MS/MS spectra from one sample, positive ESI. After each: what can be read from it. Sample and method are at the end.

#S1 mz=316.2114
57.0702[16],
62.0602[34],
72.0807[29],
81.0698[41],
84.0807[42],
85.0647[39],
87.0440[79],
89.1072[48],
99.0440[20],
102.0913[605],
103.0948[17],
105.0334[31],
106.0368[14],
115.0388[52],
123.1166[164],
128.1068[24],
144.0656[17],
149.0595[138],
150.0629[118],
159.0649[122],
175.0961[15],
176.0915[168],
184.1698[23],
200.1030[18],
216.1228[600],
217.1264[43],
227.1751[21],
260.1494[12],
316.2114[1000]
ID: Ion C16H30NO5+, likely [M+H]+ of C16H29NO5; structure open. Eluted at 49 s.
Possible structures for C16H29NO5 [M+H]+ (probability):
- COC(=O)CCC(=O)OCCN1C(C)(C)CC(O)CC1(C)C, p=49%
- C=C(CC(=O)OC)OOCCN1C(C)(C)CC(O)CC1(C)C, p=6%
- COC(=O)CCC(=O)OCCN1C(C)(C)CCC(O)C1(C)C, p=3%
- not listed, p=42%

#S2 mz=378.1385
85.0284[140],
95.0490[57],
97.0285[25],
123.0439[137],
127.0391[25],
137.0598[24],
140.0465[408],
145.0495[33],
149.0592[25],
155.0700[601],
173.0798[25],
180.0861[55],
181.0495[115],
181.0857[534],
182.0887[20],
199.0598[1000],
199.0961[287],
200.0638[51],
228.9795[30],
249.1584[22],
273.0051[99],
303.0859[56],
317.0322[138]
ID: Fragments: 199.0961 C10H15O4+, 199.0598 C9H11O5+, 181.0857 C10H13O3+, 155.0700 C8H11O3+. [M+NH4]+ of C15H20O10: Glucosyringic acid, COc1cc(C(=O)O)cc(OC)c1OC1OC(CO)C(O)C(O)C1O, or an isomer much like it. Likely class: Tannins. Eluted at 51 s.
Possible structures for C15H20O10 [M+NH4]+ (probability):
- Glucosyringic acid, COc1cc(C(=O)O)cc(OC)c1OC1OC(CO)C(O)C(O)C1O, p=35%
- Benzoic acid + 1O, 2MeO, O-Hex, COc1cc(C(=O)OC2OC(CO)C(O)C(O)C2O)cc(OC)c1O, p=18%
- not listed, p=47%

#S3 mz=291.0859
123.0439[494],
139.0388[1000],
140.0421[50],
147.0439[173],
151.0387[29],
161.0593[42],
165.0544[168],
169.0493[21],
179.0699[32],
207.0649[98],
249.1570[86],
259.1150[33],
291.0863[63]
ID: Fragments: 139.0388 C7H7O3+, 123.0439 C7H7O2+. Neutral formula C15H14O6 ([M+H]+); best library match epicatechin, SMILES Oc1cc(O)c2c(c1)OC(c1ccc(O)c(O)c1)C(O)C2. Ambiguous: 3`,4,4`,5,7-Pentahydroxyflavan (Oc1cc(O)c2c(c1)OC(c1ccc(O)c(O)c1)CC2O) fits too. Class: Phenylpropanoids and polyketides / Flavonoids. Eluted at 53 s.

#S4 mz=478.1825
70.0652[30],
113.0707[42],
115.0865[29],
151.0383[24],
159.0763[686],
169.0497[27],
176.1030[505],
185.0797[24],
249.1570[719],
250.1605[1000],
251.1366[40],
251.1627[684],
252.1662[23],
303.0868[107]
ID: Unknown. Eluted at 54 s.

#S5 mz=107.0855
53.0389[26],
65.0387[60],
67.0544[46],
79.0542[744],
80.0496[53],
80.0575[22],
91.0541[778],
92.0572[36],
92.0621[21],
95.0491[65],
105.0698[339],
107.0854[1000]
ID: Assigned ions: 91.0541 C7H7+, 79.0542 C6H7+, 65.0387 C5H5+. The ion is C8H11+. Possibly formed in the source. Eluted at 56 s.

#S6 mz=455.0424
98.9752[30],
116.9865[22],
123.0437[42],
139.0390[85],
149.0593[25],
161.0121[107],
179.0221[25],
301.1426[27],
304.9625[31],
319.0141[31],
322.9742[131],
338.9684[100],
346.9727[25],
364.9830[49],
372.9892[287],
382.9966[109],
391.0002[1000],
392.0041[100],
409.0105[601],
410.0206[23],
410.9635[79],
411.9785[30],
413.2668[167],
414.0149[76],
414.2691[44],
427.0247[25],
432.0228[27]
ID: Not annotated. Eluted at 58 s.

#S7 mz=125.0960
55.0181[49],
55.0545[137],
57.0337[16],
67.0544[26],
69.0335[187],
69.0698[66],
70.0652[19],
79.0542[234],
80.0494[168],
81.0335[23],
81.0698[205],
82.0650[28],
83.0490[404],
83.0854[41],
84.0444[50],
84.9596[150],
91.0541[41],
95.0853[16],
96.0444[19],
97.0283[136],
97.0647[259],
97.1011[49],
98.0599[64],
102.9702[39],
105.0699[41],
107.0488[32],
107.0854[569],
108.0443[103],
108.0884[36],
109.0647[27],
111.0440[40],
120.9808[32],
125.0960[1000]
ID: The ion is C8H13O+. Eluted at 59 s.

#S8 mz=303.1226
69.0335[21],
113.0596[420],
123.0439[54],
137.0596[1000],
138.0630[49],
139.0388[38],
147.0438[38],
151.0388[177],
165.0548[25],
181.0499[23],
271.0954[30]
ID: Fragment formulas: 151.0388 C8H7O3+, 147.0438 C9H7O2+, 139.0388 C7H7O3+, 137.0596 C8H9O2+. Level 3: related to the [M+H]+ ion of 5-[6-(3-hydroxy-4-methoxyphenyl)-1,3,3a,4,6,6a-hexahydrofuro[3,4-c]furan-3-yl]-2-methoxyphenol, COc1ccc(C2OCC3C(c4ccc(OC)c(O)c4)OCC23)cc1O, with -C3H4O (-56.0262 Da). So [M+H]+ of C17H18O5. Treat the relationship as a lead only. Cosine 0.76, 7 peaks. Eluted at 69 s.

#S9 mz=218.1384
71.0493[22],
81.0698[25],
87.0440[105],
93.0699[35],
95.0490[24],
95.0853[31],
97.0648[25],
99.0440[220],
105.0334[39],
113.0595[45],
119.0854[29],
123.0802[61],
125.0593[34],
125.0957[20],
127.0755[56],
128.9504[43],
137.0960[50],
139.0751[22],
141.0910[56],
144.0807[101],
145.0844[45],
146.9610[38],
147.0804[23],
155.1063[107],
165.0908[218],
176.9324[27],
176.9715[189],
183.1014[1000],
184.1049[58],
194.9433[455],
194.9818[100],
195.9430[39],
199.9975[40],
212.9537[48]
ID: Assigned ions: 183.1014 C10H15O3+, 165.0908 C10H13O2+, 155.1063 C9H15O2+, 123.0802 C8H11O+, 99.0440 C5H7O2+, 87.0440 C4H7O2+. Ion C10H20NO4+, likely [M+NH4]+ of C10H16O4; structure open. Eluted at 70 s.

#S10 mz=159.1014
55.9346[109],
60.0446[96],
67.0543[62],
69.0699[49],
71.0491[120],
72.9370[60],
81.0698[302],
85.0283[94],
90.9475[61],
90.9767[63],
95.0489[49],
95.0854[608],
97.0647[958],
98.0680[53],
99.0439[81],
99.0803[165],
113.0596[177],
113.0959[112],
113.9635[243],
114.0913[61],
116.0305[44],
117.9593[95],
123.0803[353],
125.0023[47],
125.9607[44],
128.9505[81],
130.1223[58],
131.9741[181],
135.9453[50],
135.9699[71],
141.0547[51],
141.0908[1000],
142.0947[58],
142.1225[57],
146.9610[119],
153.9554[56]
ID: Assigned ions: 141.0908 C8H13O2+, 97.0647 C6H9O+, 95.0854 C7H11+. Ion C8H15O3+, likely [M+H]+ of C8H14O3; structure open. Eluted at 72 s.

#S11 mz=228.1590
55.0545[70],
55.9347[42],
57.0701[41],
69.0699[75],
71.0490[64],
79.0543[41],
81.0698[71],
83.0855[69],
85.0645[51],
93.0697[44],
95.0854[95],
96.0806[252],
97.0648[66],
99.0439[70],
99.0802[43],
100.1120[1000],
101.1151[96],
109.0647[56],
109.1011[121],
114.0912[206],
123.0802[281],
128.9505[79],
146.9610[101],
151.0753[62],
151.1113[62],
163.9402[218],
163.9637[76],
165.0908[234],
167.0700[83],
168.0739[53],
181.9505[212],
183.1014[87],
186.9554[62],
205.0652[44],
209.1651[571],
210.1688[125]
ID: Fragments: 165.0908 C10H13O2+, 123.0802 C8H11O+. The ion is C12H22NO3+. Eluted at 72 s.

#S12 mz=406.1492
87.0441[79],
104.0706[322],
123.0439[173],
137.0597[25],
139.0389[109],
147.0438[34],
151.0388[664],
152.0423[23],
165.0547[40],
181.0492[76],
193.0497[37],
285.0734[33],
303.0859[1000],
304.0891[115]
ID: Fragments: 303.0859 C16H15O6+, 151.0388 C8H7O3+, 139.0389 C7H7O3+, 123.0439 C7H7O2+, 104.0706 C4H10NO2+, 87.0441 C4H7O2+. The ion is C20H24NO8+. Likely class: Flavonoids. Eluted at 86 s.

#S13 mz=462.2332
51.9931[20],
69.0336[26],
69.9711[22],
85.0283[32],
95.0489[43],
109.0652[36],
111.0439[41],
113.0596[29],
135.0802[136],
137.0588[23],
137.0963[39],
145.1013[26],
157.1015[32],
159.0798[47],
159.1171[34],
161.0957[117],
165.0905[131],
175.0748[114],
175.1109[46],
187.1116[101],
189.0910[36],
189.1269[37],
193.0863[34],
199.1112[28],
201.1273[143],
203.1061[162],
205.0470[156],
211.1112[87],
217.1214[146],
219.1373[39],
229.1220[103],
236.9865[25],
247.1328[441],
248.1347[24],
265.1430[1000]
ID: Fragments: 265.1430 C15H21O4+, 247.1328 C15H19O3+, 217.1214 C14H17O2+, 203.1061 C13H15O2+. Ion C21H36NO10+, likely [M+NH4]+ of C21H32O10; structure open. Likely class: Prenol lipids. Eluted at 90 s.
Possible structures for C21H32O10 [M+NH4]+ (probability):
- dihydrophaseic acid 4-O-glucoside, CC(C=CC1(O)C2(C)COC1(C)CC(OC1OC(CO)C(O)C(O)C1O)C2)=CC(=O)O, p=27%
- CC1C2(OC3OC(CO)C(O)C(O)C3O)CC34CC(=O)OC3(CC(O)C4C)C1(C)CO2, p=5%
- not listed, p=68%

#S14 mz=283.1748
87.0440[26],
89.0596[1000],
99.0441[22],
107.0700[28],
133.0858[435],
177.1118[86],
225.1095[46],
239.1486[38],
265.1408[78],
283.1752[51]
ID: Peaks explained: 239.1486 C10H23O6+, 177.1118 C8H17O4+, 133.0858 C6H13O3+, 89.0596 C4H9O2+. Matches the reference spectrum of Hexaethylene glycol. Formula C12H26O7, ion [M+H]+, structure OCCOCCOCCOCCOCCOCCO. A positional isomer or stereoisomer could give the same spectrum. Class: Organic oxygen compounds / Organooxygen compounds. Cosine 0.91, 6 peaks. Eluted at 96 s.

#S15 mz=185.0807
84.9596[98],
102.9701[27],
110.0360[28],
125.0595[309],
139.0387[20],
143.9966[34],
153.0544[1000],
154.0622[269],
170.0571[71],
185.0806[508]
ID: The precursor loses CH4O (methanol) to 153.0544. Neutral formula C9H12O4 ([M+H]+); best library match 3,4,5-Trimethoxyphenol, SMILES COc1cc(O)cc(OC)c1OC. Belongs to Benzenoids > Phenols. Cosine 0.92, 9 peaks. Eluted at 103 s.

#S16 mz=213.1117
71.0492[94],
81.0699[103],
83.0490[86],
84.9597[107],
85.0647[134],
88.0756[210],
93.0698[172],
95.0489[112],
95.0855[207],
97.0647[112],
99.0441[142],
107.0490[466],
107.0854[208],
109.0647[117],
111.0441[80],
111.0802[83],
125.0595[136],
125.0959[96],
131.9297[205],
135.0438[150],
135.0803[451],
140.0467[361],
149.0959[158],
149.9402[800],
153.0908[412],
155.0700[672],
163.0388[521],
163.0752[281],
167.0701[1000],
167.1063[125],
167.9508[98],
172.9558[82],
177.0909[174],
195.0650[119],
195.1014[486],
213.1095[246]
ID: Fragment formulas: 167.0701 C9H11O3+, 155.0700 C8H11O3+. Ion C11H17O4+, likely [M+H]+ of C11H16O4; structure open. Eluted at 105 s.

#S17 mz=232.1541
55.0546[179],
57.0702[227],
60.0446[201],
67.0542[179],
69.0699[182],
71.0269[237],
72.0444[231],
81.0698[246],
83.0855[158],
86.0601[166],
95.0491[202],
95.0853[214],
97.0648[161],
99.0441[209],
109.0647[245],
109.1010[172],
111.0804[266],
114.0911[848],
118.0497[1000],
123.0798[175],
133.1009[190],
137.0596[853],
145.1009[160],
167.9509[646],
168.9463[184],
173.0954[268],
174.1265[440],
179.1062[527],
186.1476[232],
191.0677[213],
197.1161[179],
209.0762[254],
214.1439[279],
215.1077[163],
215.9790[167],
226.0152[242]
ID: Assigned ions: 214.1439 C11H20NO3+, 179.1062 C11H15O2+, 137.0596 C8H9O2+. The ion is C11H22NO4+. Eluted at 107 s.

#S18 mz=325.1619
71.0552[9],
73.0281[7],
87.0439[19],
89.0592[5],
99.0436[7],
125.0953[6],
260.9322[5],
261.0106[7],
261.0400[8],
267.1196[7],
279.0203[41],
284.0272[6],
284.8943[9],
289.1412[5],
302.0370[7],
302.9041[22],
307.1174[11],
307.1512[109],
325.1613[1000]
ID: Main product ions: 307.1512 C15H24NaO5+, 87.0439 C4H7O2+. Ion C15H26NaO6+, likely [M+Na]+ of C15H26O6; structure open. Eluted at 112 s.

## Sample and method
Source given for the study: built environment
Instrument: Q Exactive
Sample metadata: method: C18 positive ESI Q Exactive Plus; setting: office building; extract: 50% ethanol; material: linoleum surface swab; surface location: floor_addIfOfficeOrLab
Data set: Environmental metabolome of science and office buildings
Tags: built environment
